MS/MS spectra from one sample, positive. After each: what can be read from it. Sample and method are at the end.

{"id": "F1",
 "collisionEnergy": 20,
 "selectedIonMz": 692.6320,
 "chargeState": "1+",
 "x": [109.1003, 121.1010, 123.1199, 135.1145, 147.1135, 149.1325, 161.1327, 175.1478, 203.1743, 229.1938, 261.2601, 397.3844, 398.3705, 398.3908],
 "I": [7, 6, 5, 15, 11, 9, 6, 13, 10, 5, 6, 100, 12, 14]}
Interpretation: Assigned ions: 397.3844 C29H49+, 175.1478 C13H19+. Likely formula C47H78O2 ([M+NH4]+, ion C47H82NO2+). Likely class: Steroids and steroid derivatives. Elutes at 540 s.
Structure candidates for C47H78O2 [M+NH4]+, most likely first: CCCCCC=CCC=CCC=CCCCCC(=O)OC1CCC2(C)C(=CCC3C2CCC2(C)C(C(C)CCC(CC)C(C)C)CCC32)C1 0.46 | other 0.54

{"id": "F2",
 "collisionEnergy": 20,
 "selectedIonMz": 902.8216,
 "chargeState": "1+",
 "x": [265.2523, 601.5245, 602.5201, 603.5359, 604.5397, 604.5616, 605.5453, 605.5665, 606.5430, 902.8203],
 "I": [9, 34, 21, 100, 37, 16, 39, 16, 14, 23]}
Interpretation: The ion is C57H108NO6+. Likely class: Glycerolipids. Elutes at 541 s.

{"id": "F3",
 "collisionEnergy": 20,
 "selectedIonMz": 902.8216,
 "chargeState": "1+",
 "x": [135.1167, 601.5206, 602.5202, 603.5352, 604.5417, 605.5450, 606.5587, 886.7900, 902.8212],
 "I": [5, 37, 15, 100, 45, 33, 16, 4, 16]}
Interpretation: Likely formula C57H104O6 ([M+NH4]+, ion C57H108NO6+). Likely class: Glycerolipids. Elutes at 541 s.

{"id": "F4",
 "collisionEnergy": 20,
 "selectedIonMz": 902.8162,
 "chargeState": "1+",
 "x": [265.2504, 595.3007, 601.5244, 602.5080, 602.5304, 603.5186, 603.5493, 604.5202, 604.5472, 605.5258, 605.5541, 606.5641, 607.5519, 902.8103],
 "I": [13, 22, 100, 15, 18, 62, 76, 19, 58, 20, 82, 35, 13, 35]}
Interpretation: The ion is C57H108NO6+. Likely class: Glycerolipids. Elutes at 542 s.

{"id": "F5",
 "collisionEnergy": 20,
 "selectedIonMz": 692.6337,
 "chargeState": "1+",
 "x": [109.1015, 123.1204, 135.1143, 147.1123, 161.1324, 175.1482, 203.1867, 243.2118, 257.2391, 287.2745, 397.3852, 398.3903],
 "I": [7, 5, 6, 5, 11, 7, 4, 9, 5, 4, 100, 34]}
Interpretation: Assigned ions: 397.3852 C29H49+, 287.2745 C21H35+, 243.2118 C18H27+, 175.1482 C13H19+, 161.1324 C12H17+, 109.1015 C8H13+. Likely formula C47H78O2 ([M+NH4]+, ion C47H82NO2+). Likely class: Steroids and steroid derivatives. Elutes at 542 s.
Structure candidates for C47H78O2 [M+NH4]+, most likely first: CCCCCC=CCC=CCC=CCCCCC(=O)OC1CCC2(C)C(=CCC3C2CCC2(C)C(C(C)CCC(CC)C(C)C)CCC32)C1 0.46 | other 0.54

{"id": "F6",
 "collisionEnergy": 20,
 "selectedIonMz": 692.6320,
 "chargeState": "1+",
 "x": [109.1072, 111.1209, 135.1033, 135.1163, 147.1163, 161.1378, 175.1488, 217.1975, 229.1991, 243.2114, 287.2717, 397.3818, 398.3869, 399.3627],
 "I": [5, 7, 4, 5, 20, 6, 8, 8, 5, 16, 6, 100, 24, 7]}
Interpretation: Fragments: 397.3818 C29H49+, 243.2114 C18H27+, 175.1488 C13H19+, 147.1163 C11H15+. Likely formula C47H78O2 ([M+NH4]+, ion C47H82NO2+). Likely class: Steroids and steroid derivatives. Elutes at 543 s.
Structure candidates for C47H78O2 [M+NH4]+, most likely first: CCCCCC=CCC=CCC=CCCCCC(=O)OC1CCC2(C)C(=CCC3C2CCC2(C)C(C(C)CCC(CC)C(C)C)CCC32)C1 0.46 | other 0.54

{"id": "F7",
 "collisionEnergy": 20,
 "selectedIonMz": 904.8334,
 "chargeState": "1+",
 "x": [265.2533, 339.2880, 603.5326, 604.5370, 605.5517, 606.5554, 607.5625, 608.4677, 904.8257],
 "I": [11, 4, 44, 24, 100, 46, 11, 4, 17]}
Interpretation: Fragment formulas: 607.5625 C39H75O4+, 605.5517 C39H73O4+, 603.5326 C39H71O4+, 339.2880 C21H39O3+, 265.2533 C18H33O+. triacylglycerol; TG 54:2; C57H106O6; [M+NH4]+. Elutes at 561 s.

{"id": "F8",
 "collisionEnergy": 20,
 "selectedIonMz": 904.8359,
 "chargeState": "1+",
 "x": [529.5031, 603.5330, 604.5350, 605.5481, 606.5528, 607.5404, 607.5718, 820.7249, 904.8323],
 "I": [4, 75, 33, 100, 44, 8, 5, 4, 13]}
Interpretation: Lipid: TG 54:2 (C57H106O6, [M+NH4]+). Elutes at 562 s.

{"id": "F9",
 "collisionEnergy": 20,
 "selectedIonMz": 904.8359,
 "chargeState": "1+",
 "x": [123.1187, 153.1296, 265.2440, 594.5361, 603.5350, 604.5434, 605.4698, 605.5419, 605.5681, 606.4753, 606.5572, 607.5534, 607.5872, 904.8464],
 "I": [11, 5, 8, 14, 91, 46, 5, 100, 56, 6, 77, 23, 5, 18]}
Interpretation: The ion is C57H110NO6+. Likely class: Glycerolipids. Elutes at 562 s.

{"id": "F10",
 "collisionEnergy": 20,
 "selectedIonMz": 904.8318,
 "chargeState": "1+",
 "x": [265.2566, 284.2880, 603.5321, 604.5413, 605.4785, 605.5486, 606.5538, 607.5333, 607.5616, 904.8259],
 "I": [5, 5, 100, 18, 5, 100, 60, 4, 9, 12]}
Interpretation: Level 3: TG 54:2 | C57H106O6 | [M+NH4]+. Elutes at 563 s.

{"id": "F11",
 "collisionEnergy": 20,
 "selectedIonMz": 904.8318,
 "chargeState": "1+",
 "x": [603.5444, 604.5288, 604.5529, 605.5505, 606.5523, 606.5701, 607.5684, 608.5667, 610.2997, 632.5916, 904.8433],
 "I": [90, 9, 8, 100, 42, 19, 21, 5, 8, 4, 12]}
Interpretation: The ion is C57H110NO6+. Likely class: Glycerolipids. Elutes at 563 s.

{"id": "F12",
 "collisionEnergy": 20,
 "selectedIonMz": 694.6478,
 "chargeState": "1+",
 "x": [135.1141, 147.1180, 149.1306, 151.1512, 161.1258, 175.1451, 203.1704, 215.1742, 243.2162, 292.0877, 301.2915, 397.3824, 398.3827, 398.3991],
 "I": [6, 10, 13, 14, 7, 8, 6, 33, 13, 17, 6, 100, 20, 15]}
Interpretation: Likely formula C47H80O2 ([M+NH4]+, ion C47H84NO2+). Likely class: Steroids and steroid derivatives. Elutes at 565 s.
Structure candidates for C47H80O2 [M+NH4]+, most likely first: CCCCCCC=CC=CCCCCCCCC(=O)OC1CCC2(C)C(=CCC3C2CCC2(C)C(C(C)CCC(CC)C(C)C)CCC32)C1 0.14 | SE 29:1/18:2, CCCCCC=CCC=CCCCCCCCC(=O)OC1CCC2(C)C(=CCC3C2CCC2(C)C(C(C)CCC(CC)C(C)C)CCC32)C1 0.14 | CCCCCCCCCC=CC=CCCCCCC(=O)OC1CCC2(C)C(=CCC3C2CCC2(C)C(C(C)CCC(C)C(C)C)CCC32)C1 0.06 | CCC=CCC=CCC=CCCCCCCCC(=O)OC1CCC2(C)C(CCC3C2CCC2(C)C(C(C)CCC(CC)C(C)C)CCC32)C1 0.06 | CC=C(CCC(C)C1CCC2C3CC=C4CC(OC(=O)CCCCCCCC=CCCCCCCCC)CCC4(C)C3CCC12C)C(C)C 0.06 | other 0.54

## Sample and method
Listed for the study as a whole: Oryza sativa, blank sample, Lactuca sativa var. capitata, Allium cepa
Acquired on: Waters Xevo G2 Q-Tof
Sample metadata: tissue: leaf, stem; organism: Lindera praecox
Data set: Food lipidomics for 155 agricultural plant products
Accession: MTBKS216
